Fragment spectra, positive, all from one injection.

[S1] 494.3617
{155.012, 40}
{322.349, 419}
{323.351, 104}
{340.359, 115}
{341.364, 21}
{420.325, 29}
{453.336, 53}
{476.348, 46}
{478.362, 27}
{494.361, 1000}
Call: Tentative: LPE O-20:1 (C25H52NO6P, [M+H]+). (ether lysophosphatidylethanolamine). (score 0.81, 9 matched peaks). tR 9.6 min.
Peak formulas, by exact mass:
155.012: C3H8O5P+
322.349: C22H44N+
340.359: C22H46NO+
420.325: C22H47NO4P+ (C3H6O2 lost)
476.348: C25H51NO5P+ (H2O lost)
494.361: precursor

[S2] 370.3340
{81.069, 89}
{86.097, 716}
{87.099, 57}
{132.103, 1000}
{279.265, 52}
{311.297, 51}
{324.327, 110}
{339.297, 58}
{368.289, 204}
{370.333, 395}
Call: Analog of FA 15:1 amide of leucine; mass difference +16.0313, +CH4. 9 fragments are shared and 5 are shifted. Likely C22H43NO3, observed as [M+H]+. The link is tentative. tR 10.2 min.
Peak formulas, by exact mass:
81.069: C6H9+
86.097: C5H12N+
132.103: C6H14NO2+
370.333: precursor

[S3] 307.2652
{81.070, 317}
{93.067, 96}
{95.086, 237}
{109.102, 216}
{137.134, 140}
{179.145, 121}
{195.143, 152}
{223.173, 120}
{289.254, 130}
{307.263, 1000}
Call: Composition C20H35O2+; not identified further. tR 10.2 min.
Peak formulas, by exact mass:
81.070: C6H9+
95.086: C7H11+
109.102: C8H13+
137.134: C10H17+
179.145: C12H19O+
223.173: C14H23O2+ (C6H12 lost)
289.254: C20H33O+ (H2O lost)
307.263: precursor

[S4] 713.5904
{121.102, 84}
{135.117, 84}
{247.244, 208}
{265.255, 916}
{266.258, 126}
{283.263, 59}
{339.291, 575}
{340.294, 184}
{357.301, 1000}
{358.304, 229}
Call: Composition C42H81O8+; not identified further. Class: Glycerolipids. tR 9.8 min.
Peak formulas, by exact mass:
121.102: C9H13+
135.117: C10H15+
247.244: C18H31+
265.255: C18H33O+
283.263: C18H35O2+
339.291: C21H39O3+
357.301: C21H41O4+

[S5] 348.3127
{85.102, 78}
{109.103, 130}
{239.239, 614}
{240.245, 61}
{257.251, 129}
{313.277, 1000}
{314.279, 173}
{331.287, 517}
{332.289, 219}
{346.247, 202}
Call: [M+NH4]+ of C19H38O4. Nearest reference: MG 16:0; the fit is partial. Class: monoacylglycerol. tR 9.7 min.
Peak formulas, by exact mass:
85.102: C6H13+
109.103: C8H13+
239.239: C16H31O+
257.251: C16H33O2+ (C3H9NO2 lost)
313.277: C19H37O3+ (H2O + NH3 lost)
331.287: C19H39O4+ (NH3 lost)

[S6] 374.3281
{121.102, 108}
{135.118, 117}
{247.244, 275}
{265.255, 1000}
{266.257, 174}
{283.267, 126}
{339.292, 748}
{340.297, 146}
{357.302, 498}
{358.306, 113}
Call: Lipid MG 18:1 (C21H40O4, [M+NH4]+); chains and positions are not fixed. tR 9.7 min.
Peak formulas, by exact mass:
121.102: C9H13+
135.118: C10H15+
247.244: C18H31+
265.255: C18H33O+
283.267: C18H35O2+ (C3H9NO2 lost)
339.292: C21H39O3+ (H2O + NH3 lost)
357.302: C21H41O4+ (NH3 lost)

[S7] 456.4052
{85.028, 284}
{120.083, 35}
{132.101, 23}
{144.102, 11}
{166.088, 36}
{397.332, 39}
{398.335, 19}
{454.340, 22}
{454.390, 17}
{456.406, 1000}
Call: Fragments are those of a acylcarnitine. Mass fits CAR 20:0, C27H53NO4, as [M+H]+. tR 10.2 min.
Peak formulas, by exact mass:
85.028: C4H5O2+
132.101: C6H14NO2+
166.088: C9H12NO2+
397.332: C24H45O4+ (C3H9N lost)
456.406: precursor

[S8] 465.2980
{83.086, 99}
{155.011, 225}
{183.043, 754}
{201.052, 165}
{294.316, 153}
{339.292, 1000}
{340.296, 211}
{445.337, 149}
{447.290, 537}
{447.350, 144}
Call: Ion C23H46O7P+, likely [M+H]+ of C23H45O7P; structure open. Class: Glycerophospholipids. tR 9.2 min.
Peak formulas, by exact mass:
83.086: C6H11+
155.011: C3H8O5P+
183.043: C5H12O5P+
201.052: C5H14O6P+
339.292: C21H39O3+
447.290: C23H44O6P+ (H2O lost)
Structure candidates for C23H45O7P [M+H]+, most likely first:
CCCCCCCCC=CCCCCCCCC(=O)OCC(O)COP(=O)(O)OCC 0.50
CCCCCCCCC=CCCCCCCCC(=O)OCC(O)COP(=O)(OC)OC 0.18
none of these 0.32

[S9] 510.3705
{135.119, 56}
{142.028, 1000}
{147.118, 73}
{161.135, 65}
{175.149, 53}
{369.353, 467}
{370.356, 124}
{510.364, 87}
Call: [M+H]+ of C29H52NO4P; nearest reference CC(C)CCCC(C)C1CCC2C3CC=C4CC(OP(=O)(O)OCCN)CCC4(C)C3CCC12C, or a close isomer. tR 9.4 min.
Peak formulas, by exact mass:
135.119: C10H15+
147.118: C11H15+
161.135: C12H17+
175.149: C13H19+
369.353: C27H45+

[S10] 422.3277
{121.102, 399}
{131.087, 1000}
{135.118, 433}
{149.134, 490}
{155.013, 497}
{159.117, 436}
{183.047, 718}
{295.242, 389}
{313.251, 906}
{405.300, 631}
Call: Composition C25H44NO4+; not identified further. tR 9.3 min.
Peak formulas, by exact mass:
121.102: C9H13+
131.087: C10H11+
135.118: C10H15+
149.134: C11H17+
159.117: C12H15+
295.242: C22H31+
313.251: C22H33O+
405.300: C25H41O4+ (NH3 lost)

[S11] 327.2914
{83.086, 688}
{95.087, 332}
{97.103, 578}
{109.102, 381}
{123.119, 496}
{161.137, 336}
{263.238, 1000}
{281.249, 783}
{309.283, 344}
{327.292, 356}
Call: Composition C20H39O3+; not identified further. Class: Fatty Acyls. tR 9.6 min.
Peak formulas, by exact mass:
83.086: C6H11+
95.087: C7H11+
97.103: C7H13+
109.102: C8H13+
123.119: C9H15+
263.238: C18H31O+ (C2H8O2 lost)
281.249: C18H33O2+ (C2H6O lost)
309.283: C20H37O2+ (H2O lost)
327.292: precursor

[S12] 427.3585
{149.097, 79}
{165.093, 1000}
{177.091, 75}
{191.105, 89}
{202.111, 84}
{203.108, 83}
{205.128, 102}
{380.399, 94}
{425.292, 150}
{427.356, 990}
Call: Ion C29H47O2+, likely [M+H]+ of C29H46O2; structure open. Class: Prenol lipids. tR 10.2 min.
Peak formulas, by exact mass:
149.097: C10H13O+
165.093: C10H13O2+
177.091: C11H13O2+
203.108: C13H15O2+
427.356: precursor
Structure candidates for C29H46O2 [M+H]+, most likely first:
CC(C)=CCCC(C)=CCCC(C)CCCC1(C)CCc2c(C)c(O)c(C)c(C)c2O1 0.38
C=CC(C(C)CCC=C(C)CCCC(C)C)C1(C)CCc2c(C)c(O)c(C)c(C)c2O1 0.12
Cc1c(C)c2c(c(C)c1O)CCC(C)(CCCC(C)CC=CC(C)C=CCC(C)C)O2 0.09
none of these 0.41

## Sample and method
Organism or sample type: Mus musculus
Acquired on: maXis
Preparation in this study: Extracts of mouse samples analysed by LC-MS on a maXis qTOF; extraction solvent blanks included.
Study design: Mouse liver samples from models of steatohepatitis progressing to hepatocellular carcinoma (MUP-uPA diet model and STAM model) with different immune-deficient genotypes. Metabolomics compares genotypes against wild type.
Sample metadata: genotype: Cd8a knockout; model: MUP-uPA
Dataset: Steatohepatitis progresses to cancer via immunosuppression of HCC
